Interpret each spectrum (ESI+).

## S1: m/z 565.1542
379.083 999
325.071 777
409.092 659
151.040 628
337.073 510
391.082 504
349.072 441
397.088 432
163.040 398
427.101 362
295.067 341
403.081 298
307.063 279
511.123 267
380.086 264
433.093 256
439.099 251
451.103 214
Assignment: [M+H]+ of C26H28O14: Isoschaftoside, O=c1cc(-c2ccc(O)cc2)oc2c(C3OC(CO)C(O)C(O)C3O)c(O)c(C3OCC(O)C(O)C3O)c(O)c12, or an isomer much like it. Class: Flavonoids. RT 124 s.
Possible structures for C26H28O14 [M+H]+ (probability): Schaftoside, O=c1cc(-c2ccc(O)cc2)oc2c(C3OCC(O)C(O)C3O)c(O)c(C3OC(CO)C(O)C(O)C3O)c(O)c12 30%; Isoschaftoside, O=c1cc(-c2ccc(O)cc2)oc2c(C3OC(CO)C(O)C(O)C3O)c(O)c(C3OCC(O)C(O)C3O)c(O)c12 29%; Apigenin 6-C-glucoside 8-C-arabinoside, O=c1cc(-c2ccc(O)cc2)oc2c(C3OC(CO)C(O)C3O)c(O)c(C3OC(CO)C(O)C(O)C3O)c(O)c12 6%; O=c1cc(-c2ccc(O)cc2)oc2c(C3OC(CO)C(O)C(O)C3O)c(O)c(C3OC(CO)C(O)C3O)c(O)c12 4%; something else 31%

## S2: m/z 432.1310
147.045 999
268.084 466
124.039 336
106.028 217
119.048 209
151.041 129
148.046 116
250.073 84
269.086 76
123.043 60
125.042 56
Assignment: Likely formula C21H21NO9 ([M+H]+, ion C21H22NO9+). RT 144 s.
Possible structures for C21H21NO9 [M+H]+ (probability): O=C(C=Cc1ccc(O)cc1)OC1OC(COC(=O)c2cccnc2)C(O)C(O)C1O (in silico) 15%; O=C(C=Cc1ccc(O)cc1)OCC1OC(OC(=O)c2cccnc2)C(O)C(O)C1O (in silico) 4%; something else 81%

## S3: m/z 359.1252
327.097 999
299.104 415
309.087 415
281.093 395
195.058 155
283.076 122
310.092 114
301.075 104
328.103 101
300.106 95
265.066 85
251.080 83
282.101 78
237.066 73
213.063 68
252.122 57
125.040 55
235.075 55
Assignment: Likely formula C18H18N2O6 ([M+H]+, ion C18H19N2O6+). RT 153 s.

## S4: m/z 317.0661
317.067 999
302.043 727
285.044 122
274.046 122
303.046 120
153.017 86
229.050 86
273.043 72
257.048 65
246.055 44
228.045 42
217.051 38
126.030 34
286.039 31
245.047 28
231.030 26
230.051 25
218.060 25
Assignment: Peaks explained: 229.050 C13H9O4+, 153.017 C7H5O4+. Ion formula C16H13O7+; adduct and structure open. Class: Flavonoids. RT 214 s.

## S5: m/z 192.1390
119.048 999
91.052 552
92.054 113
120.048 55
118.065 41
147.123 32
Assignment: Ion formula C12H18NO+; adduct and structure open. Class: Benzene and substituted derivatives. RT 218 s.

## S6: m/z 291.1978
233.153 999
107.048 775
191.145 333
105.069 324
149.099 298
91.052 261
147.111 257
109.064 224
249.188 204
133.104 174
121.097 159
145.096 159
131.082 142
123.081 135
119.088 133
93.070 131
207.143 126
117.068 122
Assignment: Assigned ions: 233.153 C15H21O2+, 191.145 C13H19O+, 109.064 C7H9O+, 107.048 C7H7O+, 105.069 C8H9+, 91.052 C7H7+. Ion formula C18H27O3+; adduct and structure open. RT 246 s.

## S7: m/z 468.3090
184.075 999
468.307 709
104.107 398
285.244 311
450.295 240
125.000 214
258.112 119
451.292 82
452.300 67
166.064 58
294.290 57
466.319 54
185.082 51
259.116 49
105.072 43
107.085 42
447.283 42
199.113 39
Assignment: Ion formula C22H47NO7P+; adduct and structure open. Class: Glycerophospholipids. RT 284 s.

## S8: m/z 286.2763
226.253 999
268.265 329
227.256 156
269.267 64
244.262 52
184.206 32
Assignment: Likely formula C17H35NO2 ([M+H]+, ion C17H36NO2+). RT 290 s.

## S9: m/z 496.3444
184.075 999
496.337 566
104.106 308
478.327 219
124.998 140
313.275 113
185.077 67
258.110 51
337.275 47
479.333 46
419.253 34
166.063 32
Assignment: Ion formula C24H51NO7P+; adduct and structure open. Class: Glycerophospholipids. RT 319 s.

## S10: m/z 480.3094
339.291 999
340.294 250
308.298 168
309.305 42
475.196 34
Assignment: Assigned ions: 339.291 C21H39O3+, 308.298 C20H38NO+. Likely formula C23H46NO7P ([M+H]+, ion C23H47NO7P+). Class: Glycerophospholipids. RT 323 s.

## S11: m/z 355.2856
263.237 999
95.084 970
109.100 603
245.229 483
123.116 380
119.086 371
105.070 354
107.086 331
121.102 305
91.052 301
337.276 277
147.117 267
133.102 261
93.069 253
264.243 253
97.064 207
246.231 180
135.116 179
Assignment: Main product ions: 263.237 C18H31O+, 245.229 C18H29+, 109.100 C8H13+, 95.084 C7H11+. Likely formula C21H38O4 ([M+H]+, ion C21H39O4+). Class: Fatty Acyls. RT 325 s.

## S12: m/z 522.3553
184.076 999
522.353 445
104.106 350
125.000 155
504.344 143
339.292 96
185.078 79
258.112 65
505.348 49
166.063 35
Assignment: Ion formula C26H53NO7P+; adduct and structure open. Class: Glycerophospholipids. RT 326 s.

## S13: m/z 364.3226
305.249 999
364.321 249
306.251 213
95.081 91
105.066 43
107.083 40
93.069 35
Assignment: Likely formula C23H42NO2 ([M]+, ion C23H42NO2+). Class: Organonitrogen compounds. RT 328 s.

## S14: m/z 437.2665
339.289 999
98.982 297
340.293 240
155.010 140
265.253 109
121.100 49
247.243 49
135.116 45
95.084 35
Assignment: Likely formula C21H41O7P ([M+H]+, ion C21H42O7P+). Class: Glycerophospholipids. RT 344 s.

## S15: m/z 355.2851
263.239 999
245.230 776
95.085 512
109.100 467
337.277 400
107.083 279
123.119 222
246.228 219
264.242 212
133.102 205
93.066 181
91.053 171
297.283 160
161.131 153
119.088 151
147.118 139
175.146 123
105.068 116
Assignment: Likely formula C21H38O4 ([M+H]+, ion C21H39O4+). Class: Fatty Acyls. RT 383 s.

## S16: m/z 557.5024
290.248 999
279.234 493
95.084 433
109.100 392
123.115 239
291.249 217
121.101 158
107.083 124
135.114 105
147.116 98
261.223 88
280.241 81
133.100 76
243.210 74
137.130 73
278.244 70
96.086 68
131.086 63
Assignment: Ion formula C34H66N2NaO2+; adduct and structure open. This ion alone may not settle the call. RT 386 s.

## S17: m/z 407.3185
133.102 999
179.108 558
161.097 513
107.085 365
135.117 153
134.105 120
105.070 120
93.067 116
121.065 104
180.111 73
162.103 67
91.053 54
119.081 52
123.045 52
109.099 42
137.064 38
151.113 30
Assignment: Likely formula C25H42O4 ([M+H]+, ion C25H43O4+). RT 468 s.
Possible structures for C25H42O4 [M+H]+ (probability): CCCCCCCCCCCCCC(=O)OC1CC(C)(C)C2=CC(=O)OC2(C)C1 (in silico) 21%; something else 79%

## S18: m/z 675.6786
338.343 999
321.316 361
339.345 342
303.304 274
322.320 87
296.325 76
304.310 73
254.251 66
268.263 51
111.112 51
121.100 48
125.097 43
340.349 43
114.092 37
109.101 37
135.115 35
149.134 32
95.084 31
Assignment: Ion formula C44H87N2O2+; adduct and structure open. Class: Fatty Acyls. RT 484 s.

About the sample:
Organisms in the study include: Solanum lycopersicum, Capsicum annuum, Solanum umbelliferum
Instrument: micrOTOF-Q II
Fruit state: dry
Material: fruit
Extract: ethyl acetate:methanol:water 2:2:1
Title: 3D Nightshades MTQ
